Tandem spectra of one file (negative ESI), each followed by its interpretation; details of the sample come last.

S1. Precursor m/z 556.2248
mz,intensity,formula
493.229,33,
348.246,4,
347.243,9,
346.238,5,
323.099,9,C12H19O10-
221.067,5,C8H13O7-
186.088,4,
179.056,7,C6H11O6-
161.045,16,C6H9O5-
149.045,3,
143.035,5,C6H7O4-
131.035,3,
129.067,4,
125.024,26,C6H5O3-
123.045,11,C7H7O2-
119.035,7,C4H7O4-
113.024,13,C5H5O3-
101.024,28,C4H5O3-
99.045,51,C5H7O2-
96.009,3,
89.025,10,C3H5O3-
85.029,4,
83.014,4,C4H3O2-
73.029,18,C3H5O2-
71.014,16,C3H3O2-
61.988,100,
59.014,40,C2H3O2-
57.034,37,C3H5O-
Interpretation: Best ion formula, uncertain: C22H38NO15-. (p = 0.83). Energy setting: 27.5.

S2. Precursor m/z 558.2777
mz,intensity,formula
558.277,100,C24H40N5O10- precursor
540.267,5,C24H38N5O9- (H2O lost)
479.066,6,
429.235,3,C19H33N4O7-
397.210,4,C18H29N4O6-
335.207,2,
316.150,3,
297.157,2,C13H21N4O4-
258.145,6,C11H20N3O4-
240.135,7,C11H18N3O3-
223.108,3,C11H15N2O3-
222.125,12,C11H16N3O2-
186.125,2,C8H16N3O2-
183.114,2,
180.103,3,C10H14NO2-
179.119,5,C10H15N2O-
172.098,6,C8H14NO3-
155.082,3,C7H11N2O2-
145.061,2,
130.087,6,C6H12NO2-
129.103,4,C6H13N2O-
128.035,55,C5H6NO3-
127.051,7,C5H7N2O2-
116.072,2,C5H10NO2-
102.056,2,
82.030,3,C4H4NO-
74.025,4,C2H4NO2-
73.040,3,C2H5N2O-
Interpretation: Likely formula C24H41N5O10 ([M-H]-, ion C24H40N5O10-). (p = 0.99). Energy setting: 27.5.

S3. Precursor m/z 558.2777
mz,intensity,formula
558.277,100,C24H40N5O10- precursor
540.267,5,C24H38N5O9- (H2O lost)
479.066,6,
429.235,3,C19H33N4O7-
397.210,4,C18H29N4O6-
335.207,2,
316.150,3,
297.157,2,C13H21N4O4-
258.145,6,C11H20N3O4-
240.135,7,C11H18N3O3-
223.108,3,C11H15N2O3-
222.125,12,C11H16N3O2-
186.125,2,C8H16N3O2-
183.114,2,
180.103,3,C10H14NO2-
179.119,5,C10H15N2O-
172.098,6,C8H14NO3-
155.082,3,C7H11N2O2-
145.061,2,
130.087,6,C6H12NO2-
129.103,4,C6H13N2O-
128.035,55,C5H6NO3-
127.051,7,C5H7N2O2-
116.072,2,C5H10NO2-
102.056,2,
82.030,3,C4H4NO-
74.025,4,C2H4NO2-
73.040,3,C2H5N2O-
Interpretation: Likely formula C24H41N5O10 ([M-H]-, ion C24H40N5O10-). (p = 0.99). Energy setting: 27.5.

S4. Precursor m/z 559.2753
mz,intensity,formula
559.273,22,C27H43O12- precursor
473.111,2,
457.243,7,
415.235,23,C21H35O8-
397.222,8,
179.056,6,C6H11O6-
161.045,9,C6H9O5-
149.046,3,
143.035,5,C6H7O4-
125.024,33,C6H5O3-
123.046,7,C7H7O2-
119.035,10,C4H7O4-
113.025,17,C5H5O3-
101.024,45,C4H5O3-
99.045,83,C5H7O2-
96.960,2,
89.024,19,C3H5O3-
87.009,4,
85.030,9,C4H5O2-
83.014,7,C4H3O2-
82.954,3,
81.034,3,
75.008,2,
73.029,18,C3H5O2-
71.014,30,C3H3O2-
61.988,12,
59.014,94,C2H3O2-
57.034,100,C3H5O-
Interpretation: The ion is C27H43O12-. (p = 1.00). Energy setting: 27.5.

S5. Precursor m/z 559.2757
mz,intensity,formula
555.007,2,
523.349,14,
457.244,7,C23H37O9-
415.234,36,C21H35O8-
397.223,12,C21H33O7-
209.119,3,
179.056,8,C6H11O6-
161.046,14,C6H9O5-
143.035,5,C6H7O4-
125.025,35,C6H5O3-
123.045,2,
119.035,13,C4H7O4-
113.060,2,
113.025,18,C5H5O3-
101.024,42,C4H5O3-
99.045,85,C5H7O2-
99.009,3,
95.050,2,
89.024,28,C3H5O3-
87.009,5,C3H3O3-
85.030,10,C4H5O2-
83.014,5,C4H3O2-
81.035,3,
73.029,14,C3H5O2-
71.014,33,C3H3O2-
61.988,17,
59.014,96,C2H3O2-
57.034,100,C3H5O-
Interpretation: The ion is C27H43O12-. (p = 1.00). Energy setting: 27.5.

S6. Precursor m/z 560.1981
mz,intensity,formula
495.281,8,
495.212,9,
323.097,67,
221.066,22,
193.087,10,C11H13O3-
179.056,16,C6H11O6-
178.064,17,C10H10O3-•
163.040,28,C9H7O3-
161.045,17,C6H9O5-
131.035,7,C5H7O4-
125.024,28,C6H5O3-
122.094,7,
119.035,27,C4H7O4-
116.929,11,
114.027,7,
113.025,22,C5H5O3-
101.024,46,C4H5O3-
95.014,8,C5H3O2-
89.024,78,C3H5O3-
85.029,12,C4H5O2-
73.030,8,C3H5O2-
71.014,59,C3H3O2-
61.988,21,
59.014,100,C2H3O2-
Interpretation: The ion is C24H34NO14-. (p = 0.98). Energy setting: 27.5.

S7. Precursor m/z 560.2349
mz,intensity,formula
101.025,2,
99.045,2,
61.988,100,
59.014,5,C2H3O2-
Interpretation: Level 4: C25H38NO13-. Energy setting: 27.5.

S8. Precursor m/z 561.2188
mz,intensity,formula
561.219,62,C25H37O14- precursor
438.256,12,
417.177,34,C19H29O10-
399.163,20,
207.103,21,C12H15O3-
205.135,11,
193.050,27,C10H9O4-
179.056,10,C6H11O6-
125.025,30,C6H5O3-
123.045,15,C7H7O2-
119.035,22,C4H7O4-
113.025,13,C5H5O3-
101.025,45,C4H5O3-
99.045,51,C5H7O2-
89.024,41,C3H5O3-
84.008,10,
73.030,34,C3H5O2-
71.014,31,C3H3O2-
59.014,100,C2H3O2-
57.035,54,C3H5O-
Interpretation: The ion is C25H37O14-. (p = 1.00). Energy setting: 27.5.

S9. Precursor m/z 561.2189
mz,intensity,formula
561.218,24,C25H37O14- precursor
517.229,21,C24H37O12- (CO2 lost)
311.097,2,
251.077,11,C9H15O8-
249.113,17,C14H17O4-
221.067,5,C8H13O7-
205.123,18,C13H17O2-
191.056,19,C7H11O6-
161.134,8,C12H17-
161.046,4,
149.046,87,C5H9O5-
131.035,20,C5H7O4-
125.024,5,C6H5O3-
119.034,3,
113.025,6,C5H5O3-
101.024,41,C4H5O3-
99.045,2,
99.009,39,C4H3O3-
89.024,100,C3H5O3-
85.029,5,C4H5O2-
73.029,24,C3H5O2-
71.014,49,C3H3O2-
59.014,78,C2H3O2-
Interpretation: The ion is C25H37O14-. (p = 0.99). Energy setting: 27.5.

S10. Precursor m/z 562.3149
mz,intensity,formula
562.315,27,C27H49NO9P- precursor
383.078,5,
366.274,5,
365.269,100,C22H37O4-
353.066,4,
347.259,7,C22H35O3-
214.048,3,
199.134,24,C11H19O3-
140.012,3,
103.015,2,
78.959,7,O3P-
61.988,4,
Interpretation: Likely formula C27H50NO9P ([M-H]-, ion C27H49NO9P-). Likely class: Glycerophospholipids. (p = 0.95). Energy setting: 27.5.

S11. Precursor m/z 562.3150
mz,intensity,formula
562.315,78,C27H49NO9P- precursor
518.152,2,
458.134,4,
429.091,2,
414.107,2,
383.078,4,
366.274,5,
365.269,100,C22H37O4-
353.066,4,
347.259,7,C22H35O3-
297.077,3,
279.197,12,C17H27O3-
214.049,4,C5H13NO6P-
199.134,17,C11H19O3-
196.038,14,C5H11NO5P-
140.012,9,C2H7NO4P-
85.066,2,
78.959,34,O3P-
61.988,3,
Interpretation: Likely formula C27H50NO9P ([M-H]-, ion C27H49NO9P-). Likely class: Glycerophospholipids. (p = 0.95). Energy setting: 27.5.

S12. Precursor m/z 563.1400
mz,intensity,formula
563.140,100,C26H27O14- precursor
473.108,11,C23H21O11- (C3H6O3 lost)
443.098,13,C22H19O10-
425.086,4,
413.089,6,C21H17O9-
395.078,5,C21H15O8-
383.077,42,C20H15O8-
365.066,8,C20H13O7-
353.067,57,C19H13O7-
337.072,6,C19H13O6-
328.057,2,
325.072,11,C18H13O6-
324.064,2,
323.057,7,C18H11O6-
311.056,5,C17H11O6-
309.076,4,C18H13O5-
307.062,2,
297.077,25,C17H13O5-
296.069,7,C17H12O5-•
295.061,8,C17H11O5-
283.061,4,
282.054,4,
177.056,2,C10H9O3-
163.040,3,C9H7O3-
161.025,3,C9H5O3-
135.045,5,C8H7O2-
117.035,8,C8H5O-
93.034,4,C6H5O-
Interpretation: [M-H]- of C26H28O14: O=c1cc(-c2ccc(O)cc2)oc2c(C3OC(CO)C(O)C(O)C3O)c(O)c(C3OC(CO)C(O)C3O)c(O)c12, or an isomer much like it. (p = 1.00). Energy setting: 27.5.
Candidates for C26H28O14 [M-H]-, with the chance of each: Schaftoside, O=c1cc(-c2ccc(O)cc2)oc2c(C3OCC(O)C(O)C3O)c(O)c(C3OC(CO)C(O)C(O)C3O)c(O)c12 0.14; Isoschaftoside, O=c1cc(-c2ccc(O)cc2)oc2c(C3OC(CO)C(O)C(O)C3O)c(O)c(C3OCC(O)C(O)C3O)c(O)c12 0.11; Apigenin 6-C-glucoside 8-C-arabinoside, O=c1cc(-c2ccc(O)cc2)oc2c(C3OC(CO)C(O)C3O)c(O)c(C3OC(CO)C(O)C(O)C3O)c(O)c12 0.05; O=c1cc(-c2ccc(O)cc2)oc2c(C3OC(CO)C(O)C(O)C3O)c(O)c(C3OC(CO)C(O)C3O)c(O)c12 0.03; other 0.67

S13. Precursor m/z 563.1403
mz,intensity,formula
563.141,100,C26H27O14- precursor
545.126,2,
503.117,3,
473.111,9,C23H21O11- (C3H6O3 lost)
443.098,8,C22H19O10-
425.089,3,C22H17O9-
413.088,5,C21H17O9-
395.078,4,C21H15O8-
383.077,36,C20H15O8-
365.067,6,C20H13O7-
353.067,45,C19H13O7-
337.071,3,C19H13O6-
328.059,2,
325.072,10,C18H13O6-
323.057,5,C18H11O6-
311.056,4,C17H11O6-
309.077,2,C18H13O5-
307.061,3,C18H11O5-
297.077,19,C17H13O5-
296.069,5,C17H12O5-•
295.061,6,C17H11O5-
283.061,4,C16H11O5-
282.054,3,
191.035,2,C10H7O4-
163.040,2,C9H7O3-
161.024,2,C9H5O3-
135.045,3,C8H7O2-
117.035,5,C8H5O-
Interpretation: [M-H]- of C26H28O14: O=c1cc(-c2ccc(O)cc2)oc2c(C3OC(CO)C(O)C(O)C3O)c(O)c(C3OC(CO)C(O)C3O)c(O)c12, or an isomer much like it. (p = 1.00). Energy setting: 27.5.
Candidates for C26H28O14 [M-H]-, with the chance of each: Schaftoside, O=c1cc(-c2ccc(O)cc2)oc2c(C3OCC(O)C(O)C3O)c(O)c(C3OC(CO)C(O)C(O)C3O)c(O)c12 0.14; Isoschaftoside, O=c1cc(-c2ccc(O)cc2)oc2c(C3OC(CO)C(O)C(O)C3O)c(O)c(C3OCC(O)C(O)C3O)c(O)c12 0.11; Apigenin 6-C-glucoside 8-C-arabinoside, O=c1cc(-c2ccc(O)cc2)oc2c(C3OC(CO)C(O)C3O)c(O)c(C3OC(CO)C(O)C(O)C3O)c(O)c12 0.05; O=c1cc(-c2ccc(O)cc2)oc2c(C3OC(CO)C(O)C(O)C3O)c(O)c(C3OC(CO)C(O)C3O)c(O)c12 0.03; other 0.67

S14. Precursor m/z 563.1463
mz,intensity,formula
563.139,2,
341.088,5,
221.030,32,C7H9O8-
179.035,3,
161.024,7,C9H5O3-
147.030,2,
145.014,27,C5H5O5-
133.014,100,C4H5O5-
117.020,11,C4H5O4-
115.004,15,C4H3O4-
105.019,13,C3H5O4-
89.024,81,C3H5O3-
87.009,2,
75.009,9,C2H3O3-
74.001,6,
73.029,2,
72.993,71,C2HO3-
71.014,7,C3H3O2-
60.993,8,CHO3-
59.014,23,C2H3O2-
Interpretation: Likely formula C19H32O19 ([M-H]-, ion C19H31O19-). (p = 0.97). Energy setting: 27.5.

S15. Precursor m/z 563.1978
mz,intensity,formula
468.807,7,
310.020,7,
179.056,87,C6H11O6-
161.046,17,C6H9O5-
143.035,10,C6H7O4-
125.024,8,C6H5O3-
119.035,20,C4H7O4-
113.024,24,C5H5O3-
102.042,6,
101.024,23,C4H5O3-
99.045,9,C5H7O2-
89.024,51,C3H5O3-
73.029,8,C3H5O2-
71.014,46,C3H3O2-
59.014,100,C2H3O2-
58.048,7,
52.933,7,
Interpretation: The ion is C24H35O15-. (p = 0.99). Energy setting: 27.5.

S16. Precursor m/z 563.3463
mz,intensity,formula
507.328,5,
506.325,96,C25H49NO7P- (C2H3NO lost)
282.252,2,
281.249,100,C18H33O2-
242.080,2,
224.069,8,C7H15NO5P-
168.043,2,
152.996,4,
78.959,19,O3P-
Interpretation: Likely formula C27H53N2O8P ([M-H]-, ion C27H52N2O8P-). Likely class: Glycerophospholipids. (p = 0.97). Energy setting: 27.5.
Candidates for C27H53N2O8P [M-H]-, with the chance of each: CCCCCCCCC=CCCCCCCCC(=O)OCC(COP(=O)(O)OCCN(C)C)OC(=O)NC (in silico) 0.13; other 0.87

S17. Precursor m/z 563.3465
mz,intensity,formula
563.349,2,C27H52N2O8P- precursor
507.326,2,
506.325,47,C25H49NO7P- (C2H3NO lost)
282.252,3,
281.249,100,C18H33O2-
280.235,3,
242.080,2,
152.996,3,
78.959,7,O3P-
Interpretation: Likely formula C27H53N2O8P ([M-H]-, ion C27H52N2O8P-). Likely class: Glycerophospholipids. (p = 0.97). Energy setting: 27.5.
Candidates for C27H53N2O8P [M-H]-, with the chance of each: CCCCCCCCC=CCCCCCCCC(=O)OCC(COP(=O)(O)OCCN(C)C)OC(=O)NC (in silico) 0.13; other 0.87

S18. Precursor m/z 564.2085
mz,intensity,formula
521.203,28,C26H33O11- (HNCO lost)
414.010,4,
384.081,4,
354.070,5,
352.828,4,
341.138,20,
311.127,4,
296.102,4,
270.049,26,
269.046,23,C15H9O5-
205.087,5,C12H13O3-
190.064,5,
189.055,7,C11H9O3-
179.056,29,C6H11O6-
161.046,9,C6H9O5-
160.052,4,
149.046,4,C5H9O5-
143.035,12,C6H7O4-
131.035,5,C5H7O4-
119.035,35,C4H7O4-
113.024,22,C5H5O3-
101.024,32,C4H5O3-
89.024,78,C3H5O3-
87.009,5,C3H3O3-
85.029,5,C4H5O2-
71.014,56,C3H3O2-
61.988,21,
59.014,100,C2H3O2-
Interpretation: Best ion formula, uncertain: C27H34NO12-. (p = 0.63). Energy setting: 27.5.

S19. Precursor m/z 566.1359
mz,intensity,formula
503.141,46,
341.088,6,C15H17O9-
316.126,3,
315.121,2,
203.035,3,
179.035,31,C9H7O4-
161.024,100,C9H5O3-
136.049,3,
135.045,18,C8H7O2-
133.030,25,C8H5O2-
113.024,4,
101.024,4,
89.024,8,C3H5O3-
71.014,6,C3H3O2-
61.988,29,
59.014,7,C2H3O2-
Interpretation: The ion is best explained as C21H28NO17-. Energy setting: 27.5.

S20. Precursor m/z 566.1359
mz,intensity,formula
503.141,46,
341.088,6,C15H17O9-
316.126,3,
315.121,2,
203.035,3,
179.035,31,C9H7O4-
161.024,100,C9H5O3-
136.049,3,
135.045,18,C8H7O2-
133.030,25,C8H5O2-
113.024,4,
101.024,4,
89.024,8,C3H5O3-
71.014,6,C3H3O2-
61.988,29,
59.014,7,C2H3O2-
Interpretation: Level 4: C21H28NO17-. Energy setting: 27.5.

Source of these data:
Species named by the depositors: Pinellia ternata
MS platform: Q Exactive
Data set: Reference metabolome of Pinellia ternata, several tissues, redundant spectra removed
